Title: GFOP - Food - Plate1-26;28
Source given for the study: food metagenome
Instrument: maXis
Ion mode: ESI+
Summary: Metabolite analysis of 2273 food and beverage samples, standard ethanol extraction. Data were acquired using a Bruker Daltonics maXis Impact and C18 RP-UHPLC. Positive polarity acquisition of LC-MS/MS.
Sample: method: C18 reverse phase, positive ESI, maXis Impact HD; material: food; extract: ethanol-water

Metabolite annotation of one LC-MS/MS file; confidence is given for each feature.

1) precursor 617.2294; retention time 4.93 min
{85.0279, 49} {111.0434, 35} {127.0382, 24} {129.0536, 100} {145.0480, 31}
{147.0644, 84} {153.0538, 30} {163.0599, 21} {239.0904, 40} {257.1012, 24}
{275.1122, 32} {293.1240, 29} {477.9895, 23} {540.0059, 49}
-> Ion formula C24H41O18+; adduct and structure open.
Assigned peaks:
  85.0279: C4H5O2+
  111.0434: C6H7O2+
  127.0382: C6H7O3+
  129.0536: C6H9O3+
  145.0480: C6H9O4+
  147.0644: C6H11O4+
  153.0538: C8H9O3+
  163.0599: C6H11O5+
  239.0904: C12H15O5+
  257.1012: C12H17O6+
  275.1122: C12H19O7+

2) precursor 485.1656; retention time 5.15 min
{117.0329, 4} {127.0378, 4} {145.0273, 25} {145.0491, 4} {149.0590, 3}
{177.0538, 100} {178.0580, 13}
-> Ion formula C22H29O12+; adduct and structure open.
Assigned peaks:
  117.0329: C8H5O+
  127.0378: C6H7O3+
  145.0273: C9H5O2+
  177.0538: C10H9O3+

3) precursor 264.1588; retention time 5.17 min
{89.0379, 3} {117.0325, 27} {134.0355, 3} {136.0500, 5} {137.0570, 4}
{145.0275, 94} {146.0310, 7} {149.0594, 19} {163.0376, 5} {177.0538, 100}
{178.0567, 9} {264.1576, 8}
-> Ion formula C15H22NO3+; adduct and structure open. Class: Cinnamic acids and derivatives.
Assigned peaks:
  117.0325: C8H5O+
  145.0275: C9H5O2+
  149.0594: C9H9O2+
  163.0376: C9H7O3+
  177.0538: C10H9O3+
  264.1576: precursor

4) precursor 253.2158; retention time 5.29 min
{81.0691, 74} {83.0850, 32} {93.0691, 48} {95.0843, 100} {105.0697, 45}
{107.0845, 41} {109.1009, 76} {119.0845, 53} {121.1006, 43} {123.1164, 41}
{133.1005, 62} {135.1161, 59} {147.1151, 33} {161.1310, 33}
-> Ion formula C16H29O2+; adduct and structure open.
Assigned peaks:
  81.0691: C6H9+
  83.0850: C6H11+
  93.0691: C7H9+
  95.0843: C7H11+
  105.0697: C8H9+
  107.0845: C8H11+
  109.1009: C8H13+
  119.0845: C9H11+
  121.1006: C9H13+
  123.1164: C9H15+
  133.1005: C10H13+
  135.1161: C10H15+

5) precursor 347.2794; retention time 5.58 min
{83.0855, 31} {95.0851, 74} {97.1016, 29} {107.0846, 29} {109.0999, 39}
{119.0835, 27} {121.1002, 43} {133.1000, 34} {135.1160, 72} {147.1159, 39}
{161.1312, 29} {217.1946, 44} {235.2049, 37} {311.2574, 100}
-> Ion C19H39O5+, likely [M+H]+ of C19H38O5; structure open.
Assigned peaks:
  83.0855: C6H11+
  95.0851: C7H11+
  97.1016: C7H13+
  107.0846: C8H11+
  109.0999: C8H13+
  121.1002: C9H13+
  133.1000: C10H13+
  135.1160: C10H15+
  147.1159: C11H15+
  161.1312: C12H17+
  217.1946: C16H25+
  235.2049: C16H27O+
  311.2574: C19H35O3+

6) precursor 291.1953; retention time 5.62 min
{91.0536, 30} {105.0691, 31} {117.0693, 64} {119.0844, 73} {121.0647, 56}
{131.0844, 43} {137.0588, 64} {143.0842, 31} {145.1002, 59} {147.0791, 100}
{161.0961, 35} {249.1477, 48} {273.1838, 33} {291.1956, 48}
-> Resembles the [M+H-H2O]+ spectrum of FA 18:4+1O (CCC=CCC1C(=O)C=CC1CCCCCCCC(=O)O, m/z 275.2006); the precursor differs by +O. Ion formula C18H27O3+. The link is tentative.
Assigned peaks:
  91.0536: C7H7+
  105.0691: C8H9+
  117.0693: C9H9+
  119.0844: C9H11+
  121.0647: C8H9O+
  131.0844: C10H11+
  137.0588: C8H9O2+
  143.0842: C11H11+
  145.1002: C11H13+
  147.0791: C10H11O+
  161.0961: C11H13O+
  273.1838: C18H25O2+
  291.1956: precursor

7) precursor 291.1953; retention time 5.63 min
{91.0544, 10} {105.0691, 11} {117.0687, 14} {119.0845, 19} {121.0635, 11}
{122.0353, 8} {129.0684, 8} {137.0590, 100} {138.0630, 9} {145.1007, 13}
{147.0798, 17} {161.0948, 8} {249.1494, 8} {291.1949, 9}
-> Ion formula C18H27O3+; adduct and structure open.
Assigned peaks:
  91.0544: C7H7+
  105.0691: C8H9+
  117.0687: C9H9+
  119.0845: C9H11+
  121.0635: C8H9O+
  129.0684: C10H9+
  137.0590: C8H9O2+
  145.1007: C11H13+
  147.0798: C10H11O+
  161.0948: C11H13O+
  291.1949: precursor

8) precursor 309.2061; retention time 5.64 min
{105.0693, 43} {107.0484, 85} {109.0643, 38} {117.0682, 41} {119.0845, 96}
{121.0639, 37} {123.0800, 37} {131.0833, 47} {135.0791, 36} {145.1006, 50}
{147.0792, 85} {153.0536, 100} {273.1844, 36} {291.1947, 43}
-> Ion formula C18H29O4+; adduct and structure open.
Assigned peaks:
  105.0693: C8H9+
  107.0484: C7H7O+
  109.0643: C7H9O+
  119.0845: C9H11+
  121.0639: C8H9O+
  123.0800: C8H11O+
  135.0791: C9H11O+
  145.1006: C11H13+
  147.0792: C10H11O+
  153.0536: C8H9O3+
  273.1844: C18H25O2+
  291.1947: C18H27O3+

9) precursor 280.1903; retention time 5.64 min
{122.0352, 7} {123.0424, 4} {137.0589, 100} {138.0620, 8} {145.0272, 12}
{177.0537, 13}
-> Ion formula C16H26NO3+; adduct and structure open. Class: Phenols.
Assigned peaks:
  123.0424: C7H7O2+
  137.0589: C8H9O2+
  145.0272: C9H5O2+

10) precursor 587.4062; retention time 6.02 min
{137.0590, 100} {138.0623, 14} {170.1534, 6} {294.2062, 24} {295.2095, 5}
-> Ion formula C34H55N2O6+; adduct and structure open. Class: Phenols.
Assigned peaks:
  137.0590: C8H9O2+
  170.1534: C10H20NO+
Structure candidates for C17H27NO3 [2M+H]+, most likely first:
  Nordihydrocapsaicin, COc1cc(CNC(=O)CCCCCC(C)C)ccc1O (0.30)
  Nonivamide, CCCCCCCCC(=O)NCc1ccc(O)c(OC)c1 (0.30)
  something else (0.40)

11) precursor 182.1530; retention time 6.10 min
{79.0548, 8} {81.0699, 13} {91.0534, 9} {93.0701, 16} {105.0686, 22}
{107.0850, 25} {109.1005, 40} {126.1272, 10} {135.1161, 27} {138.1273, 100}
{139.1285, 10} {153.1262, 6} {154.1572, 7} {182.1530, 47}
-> Ion formula C11H20NO+; adduct and structure open.
Assigned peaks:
  81.0699: C6H9+
  91.0534: C7H7+
  93.0701: C7H9+
  105.0686: C8H9+
  107.0850: C8H11+
  109.1005: C8H13+
  126.1272: C8H16N+
  135.1161: C10H15+
  138.1273: C9H16N+
  153.1262: C10H17O+
  182.1530: precursor

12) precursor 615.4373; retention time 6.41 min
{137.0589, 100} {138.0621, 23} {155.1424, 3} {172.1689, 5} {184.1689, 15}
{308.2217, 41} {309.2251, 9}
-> Ion formula C36H59N2O6+; adduct and structure open.
Assigned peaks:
  137.0589: C8H9O2+
  172.1689: C10H22NO+
  184.1689: C11H22NO+
  308.2217: C18H30NO3+
Structure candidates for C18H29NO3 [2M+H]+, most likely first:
  Dihydrocapsaicin, COc1cc(CNC(=O)CCCCCCC(C)C)ccc1O (0.30)
  n-vanillyldecanamide, CCCCCCCCCC(=O)NCc1ccc(O)c(OC)c1 (0.21)
  N-[(4-hydroxy-3-methoxyphenyl)methyl]-7-methylnonanamide, CCC(C)CCCCCC(=O)NCc1ccc(O)c(OC)c1 (0.06)
  something else (0.43)
